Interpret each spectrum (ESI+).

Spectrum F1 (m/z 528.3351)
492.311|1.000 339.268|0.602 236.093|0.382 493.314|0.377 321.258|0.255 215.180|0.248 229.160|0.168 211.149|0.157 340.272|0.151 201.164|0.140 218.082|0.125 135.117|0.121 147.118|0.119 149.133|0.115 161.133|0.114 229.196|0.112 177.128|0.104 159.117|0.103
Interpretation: Composition C31H46NO6+; not identified further. Likely class: Steroids and steroid derivatives. Retention 384 s.
Fragment ions: 492.311 = C31H42NO4+ loss of 2 H2O | 339.268 = C24H35O+ loss of C7H11NO5 | 321.258 = C24H33+ | 236.093 = C12H14NO4+ | 229.196 = C17H25+ | 229.160 = C16H21O+ | 218.082 = C12H12NO3+ | 215.180 = C16H23+ | 211.149 = C16H19+ | 201.164 = C15H21+ | 177.128 = C12H17O+ | 161.133 = C12H17+ | 159.117 = C12H15+ | 149.133 = C11H17+ | 147.118 = C11H15+ | 135.117 = C10H15+

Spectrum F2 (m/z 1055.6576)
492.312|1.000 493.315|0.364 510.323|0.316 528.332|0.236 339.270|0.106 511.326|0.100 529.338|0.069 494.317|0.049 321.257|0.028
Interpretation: Composition C62H91N2O12+; not identified further. Retention 385 s.
Fragment ions: 510.323 = C31H44NO5+ | 492.312 = C31H42NO4+ | 339.270 = C24H35O+

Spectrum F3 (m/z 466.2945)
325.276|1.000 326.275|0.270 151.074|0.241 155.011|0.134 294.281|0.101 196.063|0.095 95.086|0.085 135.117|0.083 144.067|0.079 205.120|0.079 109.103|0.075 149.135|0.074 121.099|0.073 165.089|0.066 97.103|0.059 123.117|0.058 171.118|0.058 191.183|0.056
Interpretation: Level 3: LPE 17:1 | C22H44NO7P | [M+H]+. Retention 393 s.
Fragment ions: 325.276 = C20H37O3+ loss of C2H8NO4P | 294.281 = C19H36NO+ loss of C3H9O6P | 171.118 = C13H15+ | 155.011 = C3H8O5P+ | 135.117 = C10H15+ | 123.117 = C9H15+ | 95.086 = C7H11+

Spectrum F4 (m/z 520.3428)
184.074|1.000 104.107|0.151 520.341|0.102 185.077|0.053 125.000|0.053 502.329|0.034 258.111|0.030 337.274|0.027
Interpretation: Lipid: LPC 18:2 (C26H50NO7P, [M+H]+). Retention 396 s.
Fragment ions: 520.341 = C26H51NO7P+ precursor | 184.074 = C5H15NO4P+ | 125.000 = C2H6O4P+ | 104.107 = C5H14NO+

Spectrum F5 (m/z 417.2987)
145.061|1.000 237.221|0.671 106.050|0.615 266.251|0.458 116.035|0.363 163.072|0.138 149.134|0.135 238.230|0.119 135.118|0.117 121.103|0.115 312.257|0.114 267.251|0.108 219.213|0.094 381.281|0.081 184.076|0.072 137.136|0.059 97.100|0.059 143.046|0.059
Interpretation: C21H41N2O6+; most likely C21H40N2O6 as [M+H]+. No structure assigned. Likely class: Carboxylic acids and derivatives. Retention 397 s.
Fragment ions: 237.221 = C16H29O+ loss of C5H12N2O5 | 184.076 = C12H10NO+ | 163.072 = C5H11N2O4+ | 145.061 = C5H9N2O3+ | 135.118 = C10H15+ | 116.035 = C4H6NO3+ | 106.050 = C3H8NO3+
Chance of each structure for C21H40N2O6 [M+H]+: 18% CCCCCCCCCCCCCC(O)CC(=O)NCC(=O)NC(CO)C(=O)O (in silico) | 4% CC(C)CCCCCCCCCCC(O)CC(=O)NCC(=O)NC(CO)C(=O)O (in silico) | 78% none of these

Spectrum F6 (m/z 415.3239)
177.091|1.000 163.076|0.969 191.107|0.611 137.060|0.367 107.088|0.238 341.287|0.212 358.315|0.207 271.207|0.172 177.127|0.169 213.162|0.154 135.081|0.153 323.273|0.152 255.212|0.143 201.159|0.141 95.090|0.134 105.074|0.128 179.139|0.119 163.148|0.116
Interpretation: Composition C27H43O3+; not identified further. Retention 402 s.
Fragment ions: 323.273 = C24H35+ loss of C3H8O3 | 271.207 = C19H27O+ loss of C8H16O2 | 255.212 = C19H27+ loss of C8H16O3 | 191.107 = C12H15O2+ | 177.127 = C12H17O+ | 177.091 = C11H13O2+ | 163.148 = C12H19+ | 163.076 = C10H11O2+ | 137.060 = C8H9O2+ | 135.081 = C9H11O+

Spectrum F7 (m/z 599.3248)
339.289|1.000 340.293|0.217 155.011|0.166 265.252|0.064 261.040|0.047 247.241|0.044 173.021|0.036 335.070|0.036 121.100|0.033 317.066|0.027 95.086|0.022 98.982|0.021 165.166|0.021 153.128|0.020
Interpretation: C27H52O12P+; most likely C27H51O12P as [M+H]+. No structure assigned. Likely class: Glycerophospholipids. Retention 406 s.
Fragment ions: 339.289 = C21H39O3+ | 265.252 = C18H33O+ | 261.040 = C13H9O6+ | 247.241 = C18H31+ | 155.011 = C3H8O5P+

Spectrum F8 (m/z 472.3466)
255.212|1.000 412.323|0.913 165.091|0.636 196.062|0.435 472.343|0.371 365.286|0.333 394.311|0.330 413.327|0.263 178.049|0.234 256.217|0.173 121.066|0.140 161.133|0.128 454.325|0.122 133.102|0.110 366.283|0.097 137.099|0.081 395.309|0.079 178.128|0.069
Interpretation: Composition C29H46NO4+; not identified further. Retention 416 s.
Fragment ions: 472.343 = C29H46NO4+ precursor | 412.323 = C27H42NO2+ loss of C2H4O2 | 394.311 = C27H40NO+ loss of C2H6O3 | 365.286 = C26H37O+ loss of C3H9NO3 | 255.212 = C19H27+ | 196.062 = C9H10NO4+ | 178.049 = C9H8NO3+ | 165.091 = C10H13O2+ | 161.133 = C12H17+ | 121.066 = C8H9O+

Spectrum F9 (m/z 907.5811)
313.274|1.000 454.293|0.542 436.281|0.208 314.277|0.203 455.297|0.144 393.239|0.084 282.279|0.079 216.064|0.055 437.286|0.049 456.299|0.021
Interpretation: Composition C42H89N2O14P2+; not identified further. Likely class: Glycerophospholipids. Retention 420 s.
Fragment ions: 454.293 = C21H45NO7P+ | 436.281 = C21H43NO6P+ | 313.274 = C19H37O3+ | 282.279 = C18H36NO+ | 216.064 = C5H15NO6P+

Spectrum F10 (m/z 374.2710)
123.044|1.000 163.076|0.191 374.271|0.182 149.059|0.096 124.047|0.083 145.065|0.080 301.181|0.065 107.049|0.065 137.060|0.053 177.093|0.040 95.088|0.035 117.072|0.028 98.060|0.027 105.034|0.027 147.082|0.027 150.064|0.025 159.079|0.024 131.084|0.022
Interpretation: Composition C23H36NO3+; not identified further. Likely class: Phenols. Retention 421 s.
Fragment ions: 374.271 = C23H36NO3+ precursor | 301.181 = C19H25O3+ loss of C4H11N | 163.076 = C10H11O2+ | 149.059 = C9H9O2+ | 145.065 = C10H9O+ | 137.060 = C8H9O2+ | 123.044 = C7H7O2+ | 107.049 = C7H7O+

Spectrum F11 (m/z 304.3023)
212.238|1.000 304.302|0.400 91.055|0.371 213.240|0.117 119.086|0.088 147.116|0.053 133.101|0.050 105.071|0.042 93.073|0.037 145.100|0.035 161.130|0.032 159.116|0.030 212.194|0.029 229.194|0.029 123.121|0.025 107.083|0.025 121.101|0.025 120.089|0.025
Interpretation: Benzododecinium, CCCCCCCCCCCC[N+](C)(C)Cc1ccccc1 or a close isomer (C21H38N, [M]+). Likely class: Benzene and substituted derivatives. Retention 422 s.
Fragment ions: 304.302 = C21H38N+ precursor | 212.238 = C14H30N+ loss of C7H8 | 133.101 = C10H13+ loss of C11H25N | 119.086 = C9H11+ loss of C12H27N | 105.071 = C8H9+ loss of C13H29N | 91.055 = C7H7+
Chance of each structure for C21H38N [M]+: 91% Benzododecinium, CCCCCCCCCCCC[N+](C)(C)Cc1ccccc1 | 9% none of these

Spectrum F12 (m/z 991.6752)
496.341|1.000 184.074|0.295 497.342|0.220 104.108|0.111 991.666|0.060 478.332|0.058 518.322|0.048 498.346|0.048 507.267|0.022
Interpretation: Composition C48H101N2O14P2+; not identified further. Likely class: Glycerophospholipids. Retention 425 s.
Fragment ions: 991.666 = C48H101N2O14P2+ precursor | 184.074 = C5H15NO4P+

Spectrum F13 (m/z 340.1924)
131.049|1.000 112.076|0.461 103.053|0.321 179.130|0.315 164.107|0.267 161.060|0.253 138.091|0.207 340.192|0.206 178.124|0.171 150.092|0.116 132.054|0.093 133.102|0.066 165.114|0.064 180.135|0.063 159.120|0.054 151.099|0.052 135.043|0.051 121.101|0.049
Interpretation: Composition C21H26NO3+; not identified further. Likely class: Benzodioxoles. Retention 428 s.
Fragment ions: 340.192 = C21H26NO3+ precursor | 179.130 = C11H17NO+• | 164.107 = C10H14NO+ loss of C11H12O2 | 161.060 = C10H9O2+ loss of C11H17NO | 150.092 = C9H12NO+ loss of C12H14O2 | 138.091 = C8H12NO+ | 133.102 = C10H13+ | 131.049 = C9H7O+ | 121.101 = C9H13+ | 112.076 = C6H10NO+ | 103.053 = C8H7+

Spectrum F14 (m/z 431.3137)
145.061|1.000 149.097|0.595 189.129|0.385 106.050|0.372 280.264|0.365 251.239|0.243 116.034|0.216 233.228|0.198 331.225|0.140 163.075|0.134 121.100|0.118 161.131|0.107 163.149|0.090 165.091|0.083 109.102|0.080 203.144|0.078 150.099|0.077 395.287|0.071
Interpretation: C22H43N2O6+; most likely C22H42N2O6 as [M+H]+. No structure assigned. Likely class: Carboxylic acids and derivatives. Retention 431 s.
Fragment ions: 331.225 = C16H31N2O5+ loss of C6H12O | 280.264 = C18H34NO+ loss of C4H9NO5 | 251.239 = C17H31O+ loss of C5H12N2O5 | 203.144 = C14H19O+ | 165.091 = C10H13O2+ | 163.149 = C12H19+ | 149.097 = C10H13O+ | 145.061 = C5H9N2O3+ | 121.100 = C9H13+ | 116.034 = C4H6NO3+ | 109.102 = C8H13+ | 106.050 = C3H8NO3+
Chance of each structure for C22H42N2O6 [M+H]+: 30% N-3-hydroxy-13-methyl-hexadecanoyl glycyl-serine, CC(C)CCCCCCCCCCCC(O)CC(=O)NCC(=O)NC(CO)C(=O)O | 5% CCCCCCCCCCCCCCC(O)CC(=O)NCC(=O)NC(CO)C(=O)O (in silico) | 65% none of these

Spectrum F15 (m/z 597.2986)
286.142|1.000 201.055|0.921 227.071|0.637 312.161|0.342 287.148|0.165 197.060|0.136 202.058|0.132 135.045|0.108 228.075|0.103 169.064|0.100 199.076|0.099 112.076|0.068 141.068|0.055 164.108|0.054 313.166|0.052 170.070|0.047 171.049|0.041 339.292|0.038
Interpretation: C36H41N2O6+; most likely C36H40N2O6 as [M+H]+. No structure assigned. Likely class: Benzodioxoles. Retention 433 s.
Fragment ions: 312.161 = C19H22NO3+ | 286.142 = C14H22O6+• | 227.071 = C14H11O3+ | 201.055 = C12H9O3+ | 199.076 = C13H11O2+ | 197.060 = C13H9O2+ | 169.064 = C12H9O+ | 135.045 = C8H7O2+ | 112.076 = C6H10NO+
Chance of each structure for C36H40N2O6 [M+H]+: 10% O=C(C=CC1C(C=Cc2ccc3c(c2)OCO3)C(C=Cc2ccc3c(c2)OCO3)C1C(=O)N1CCCCC1)N1CCCCC1 | 8% O=C(C=CC1C(C=Cc2ccc3c(c2)OCO3)C(C=CC(=O)N2CCCCC2)C1c1ccc2c(c1)OCO2)N1CCCCC1 (in silico) | 6% Pipercyclobutanamide B, O=C(C=CC1C(C=CC=Cc2ccc3c(c2)OCO3)C(C(=O)N2CCCCC2)C1c1ccc2c(c1)OCO2)N1CCCCC1 | 76% none of these

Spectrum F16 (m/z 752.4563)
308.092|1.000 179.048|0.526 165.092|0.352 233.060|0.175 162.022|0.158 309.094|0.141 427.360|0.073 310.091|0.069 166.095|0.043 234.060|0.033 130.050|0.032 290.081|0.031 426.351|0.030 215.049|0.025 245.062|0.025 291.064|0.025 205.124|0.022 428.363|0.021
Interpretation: C39H66N3O9S+; most likely C39H65N3O9S as [M+H]+. No structure assigned. Retention 439 s.
Fragment ions: 427.360 = C26H51O2S+ | 310.091 = C18H16NO2S+ | 165.092 = C10H13O2+ | 162.022 = C5H8NO3S+

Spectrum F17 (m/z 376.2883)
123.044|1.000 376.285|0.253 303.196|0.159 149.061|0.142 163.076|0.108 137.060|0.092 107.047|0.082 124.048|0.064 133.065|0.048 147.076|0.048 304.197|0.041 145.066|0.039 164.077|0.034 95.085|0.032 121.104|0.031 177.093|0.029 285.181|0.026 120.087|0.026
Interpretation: Composition C23H38NO3+; not identified further. Likely class: Phenols. Retention 440 s.
Fragment ions: 376.285 = C23H38NO3+ precursor | 303.196 = C19H27O3+ loss of C4H11N | 163.076 = C10H11O2+ | 149.061 = C9H9O2+ | 137.060 = C8H9O2+ | 133.065 = C9H9O+ | 123.044 = C7H7O2+

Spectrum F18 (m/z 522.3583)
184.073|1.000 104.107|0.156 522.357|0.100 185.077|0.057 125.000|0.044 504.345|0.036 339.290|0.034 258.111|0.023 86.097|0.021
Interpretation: LPC 18:1, C26H52NO7P, [M+H]+; lysophosphatidylcholine by its class-specific fragments. Retention 446 s.
Fragment ions: 522.357 = C26H53NO7P+ precursor | 184.073 = C5H15NO4P+ | 125.000 = C2H6O4P+ | 104.107 = C5H14NO+

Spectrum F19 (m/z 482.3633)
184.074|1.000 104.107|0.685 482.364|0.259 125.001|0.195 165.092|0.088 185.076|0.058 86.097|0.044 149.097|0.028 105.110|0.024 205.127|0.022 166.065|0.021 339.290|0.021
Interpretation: C24H52NO6P, [M+H]+: LPC O-16:0 or an isomer (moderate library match). Compound class: ether lysophosphatidylcholine. Retention 446 s.
Fragment ions: 482.364 = C24H53NO6P+ precursor | 184.074 = C5H15NO4P+ | 125.001 = C2H6O4P+ | 104.107 = C5H14NO+ | 86.097 = C5H12N+

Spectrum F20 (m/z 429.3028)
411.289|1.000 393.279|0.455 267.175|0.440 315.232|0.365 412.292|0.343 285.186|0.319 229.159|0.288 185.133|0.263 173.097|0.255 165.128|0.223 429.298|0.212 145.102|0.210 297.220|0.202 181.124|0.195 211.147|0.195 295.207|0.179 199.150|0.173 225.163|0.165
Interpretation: C27H41O4+; most likely C27H40O4 as [M+H]+. No structure assigned. Retention 450 s.
Fragment ions: 429.298 = C27H41O4+ precursor | 411.289 = C27H39O3+ loss of H2O | 393.279 = C27H37O2+ loss of 2 H2O | 315.232 = C21H31O2+ loss of C6H10O2 | 295.207 = C21H27O+ loss of C6H14O3 | 285.186 = C19H25O2+ loss of C8H16O2 | 267.175 = C19H23O+ loss of C8H18O3 | 229.159 = C16H21O+ | 225.163 = C17H21+ | 185.133 = C14H17+ | 173.097 = C12H13O+ | 165.128 = C11H17O+ | 145.102 = C11H13+

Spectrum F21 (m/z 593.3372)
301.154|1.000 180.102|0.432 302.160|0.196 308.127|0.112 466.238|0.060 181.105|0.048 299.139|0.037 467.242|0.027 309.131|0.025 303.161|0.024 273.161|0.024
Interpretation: C33H45N4O6+; most likely C33H44N4O6 as [M+H]+. No structure assigned. Likely class: Tetrapyrroles and derivatives. Retention 450 s.
Fragment ions: 466.238 = C31H32NO3+ loss of C2H13N3O3 | 301.154 = C17H21N2O3+ | 180.102 = C10H14NO2+
Chance of each structure for C33H44N4O6 [M+H]+: 30% Urobilinogen, CCC1=C(C)C(Cc2[nH]c(Cc3[nH]c(CC4NC(=O)C(C)=C4CC)c(C)c3CCC(=O)O)c(CCC(=O)O)c2C)NC1=O | 70% none of these

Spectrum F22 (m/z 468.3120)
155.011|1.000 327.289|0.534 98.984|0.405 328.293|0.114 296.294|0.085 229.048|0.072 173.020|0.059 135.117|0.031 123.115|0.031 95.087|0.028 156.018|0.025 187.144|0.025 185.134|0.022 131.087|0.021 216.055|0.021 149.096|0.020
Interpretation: lysophosphatidylethanolamine; LPE 17:0; C22H46NO7P; [M+H]+. Retention 452 s.
Fragment ions: 327.289 = C20H39O3+ loss of C2H8NO4P | 296.294 = C19H38NO+ loss of C3H9O6P | 229.048 = C6H14O7P+ | 155.011 = C3H8O5P+ | 98.984 = H4O4P+

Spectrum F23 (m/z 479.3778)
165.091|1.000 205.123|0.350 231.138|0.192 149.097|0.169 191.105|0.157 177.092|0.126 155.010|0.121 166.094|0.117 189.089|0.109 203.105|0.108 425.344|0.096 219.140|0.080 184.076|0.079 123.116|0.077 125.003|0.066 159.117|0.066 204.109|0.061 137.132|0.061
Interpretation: C29H51O5+; most likely C29H50O5 as [M+H]+. No structure assigned. Likely class: Prenol lipids. Retention 457 s.
Fragment ions: 425.344 = C29H45O2+ loss of 3 H2O | 231.138 = C15H19O2+ | 205.123 = C13H17O2+ | 177.092 = C11H13O2+ | 165.091 = C10H13O2+ | 159.117 = C12H15+ | 149.097 = C10H13O+ | 137.132 = C10H17+
Chance of each structure for C29H50O5 [M+H]+: 29% Cc1c(C)c2c(c(C)c1O)CCC(C)(CCCC(C)CCCC(C)(O)CCC(O)C(C)(C)O)O2 | 9% Cc1c(C)c2c(c(C)c1O)CCC(C)(CCCC(CO)CCCC(CO)CCCC(C)CO)O2 | 8% CCC(O)C(O)CCC(C)(O)CCCC(C)CCCC1(C)CCc2c(C)c(O)c(C)c(C)c2O1 | 54% none of these

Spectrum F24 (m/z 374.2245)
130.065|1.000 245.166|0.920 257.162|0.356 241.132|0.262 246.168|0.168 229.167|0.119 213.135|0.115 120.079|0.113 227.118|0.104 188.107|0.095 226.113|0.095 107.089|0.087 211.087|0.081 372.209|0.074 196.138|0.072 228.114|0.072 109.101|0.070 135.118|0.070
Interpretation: C24H28N3O+; most likely C24H27N3O as [M+H]+. No structure assigned. Retention 460 s.
Fragment ions: 245.166 = C15H21N2O+ loss of C9H7N | 228.114 = C13H14N3O+ loss of C11H14 | 227.118 = C14H15N2O+ loss of C10H13N | 211.087 = C13H11N2O+ loss of C11H17N | 188.107 = C12H14NO+ loss of C12H14N2 | 135.118 = C10H15+ | 130.065 = C9H8N+ | 109.101 = C8H13+

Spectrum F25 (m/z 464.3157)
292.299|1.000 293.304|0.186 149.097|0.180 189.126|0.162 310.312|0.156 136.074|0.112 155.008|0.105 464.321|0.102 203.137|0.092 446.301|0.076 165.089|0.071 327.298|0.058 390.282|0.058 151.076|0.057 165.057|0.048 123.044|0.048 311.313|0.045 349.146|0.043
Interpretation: Composition C23H47NO6P+; not identified further. Likely class: Glycerophospholipids. Retention 463 s.
Fragment ions: 446.301 = C23H45NO5P+ loss of H2O | 310.312 = C20H40NO+ loss of C3H7O5P | 292.299 = C20H38N+ loss of C3H9O6P | 151.076 = C9H11O2+ | 149.097 = C10H13O+ | 123.044 = C7H7O2+

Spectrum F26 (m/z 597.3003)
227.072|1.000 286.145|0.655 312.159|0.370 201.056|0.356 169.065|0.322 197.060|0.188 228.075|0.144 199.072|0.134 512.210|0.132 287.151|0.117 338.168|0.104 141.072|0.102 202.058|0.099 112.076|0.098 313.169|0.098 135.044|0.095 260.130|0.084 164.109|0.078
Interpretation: C36H41N2O6+; most likely C36H40N2O6 as [M+H]+. No structure assigned. Likely class: Benzodioxoles. Retention 472 s.
Fragment ions: 338.168 = C25H22O+• | 313.169 = C22H21N2+ | 312.159 = C19H22NO3+ | 286.145 = C17H20NO3+ | 227.072 = C14H11O3+ | 201.056 = C12H9O3+ | 199.072 = C8H11N2O4+ | 197.060 = C13H9O2+ | 169.065 = C12H9O+ | 135.044 = C8H7O2+ | 112.076 = C6H10NO+
Chance of each structure for C36H40N2O6 [M+H]+: 7% O=C(C1C=CC(C=Cc2ccc3c(c2)OCO3)C(C=Cc2ccc3c(c2)OCO3)C1C(=O)N1CCCCC1)N1CCCCC1 | 5% Pipercyclobutanamide B, O=C(C=CC1C(C=CC=Cc2ccc3c(c2)OCO3)C(C(=O)N2CCCCC2)C1c1ccc2c(c1)OCO2)N1CCCCC1 | 4% O=C(C=CC1C(C=Cc2ccc3c(c2)OCO3)C(C=Cc2ccc3c(c2)OCO3)C1C(=O)N1CCCCC1)N1CCCCC1 | 4% O=C(C=CC1C(C=Cc2ccc3c(c2)OCO3)C(C=CC(=O)N2CCCCC2)C1c1ccc2c(c1)OCO2)N1CCCCC1 (in silico) | 80% none of these

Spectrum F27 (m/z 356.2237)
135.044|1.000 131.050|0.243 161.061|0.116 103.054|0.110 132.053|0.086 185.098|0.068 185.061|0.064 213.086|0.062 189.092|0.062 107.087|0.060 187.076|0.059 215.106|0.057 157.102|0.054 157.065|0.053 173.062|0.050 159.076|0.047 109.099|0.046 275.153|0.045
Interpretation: Composition C22H30NO3+; not identified further. Likely class: Benzodioxoles. Retention 479 s.
Fragment ions: 215.106 = C14H15O2+ loss of C8H15NO | 189.092 = C12H13O2+ loss of C10H17NO | 187.076 = C12H11O2+ loss of C10H19NO | 161.061 = C10H9O2+ loss of C12H21NO | 157.102 = C12H13+ loss of C10H17NO3 | 157.065 = C11H9O+ loss of C11H21NO2 | 135.044 = C8H7O2+ | 131.050 = C9H7O+ | 103.054 = C8H7+

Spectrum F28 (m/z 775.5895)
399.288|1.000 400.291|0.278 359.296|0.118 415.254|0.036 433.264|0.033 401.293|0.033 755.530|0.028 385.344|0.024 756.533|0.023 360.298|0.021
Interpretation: Composition C48H80NaO6+; not identified further. Another ion of the same compound would help confirm this. Retention 486 s.
Fragment ions: 399.288 = C24H40NaO3+ | 359.296 = C24H39O2+

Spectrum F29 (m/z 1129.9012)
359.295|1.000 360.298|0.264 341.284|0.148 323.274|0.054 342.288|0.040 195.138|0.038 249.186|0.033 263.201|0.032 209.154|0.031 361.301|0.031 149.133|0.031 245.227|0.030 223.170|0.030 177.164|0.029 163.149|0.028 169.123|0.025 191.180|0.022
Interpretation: Not annotated. Retention 487 s.

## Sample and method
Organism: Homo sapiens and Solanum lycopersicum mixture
Mass spectrometer: maXis
Serum percent: 0
Material: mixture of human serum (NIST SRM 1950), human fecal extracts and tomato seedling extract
Extract: 70/30 methanol/water, SPE Oasis HLB
Project: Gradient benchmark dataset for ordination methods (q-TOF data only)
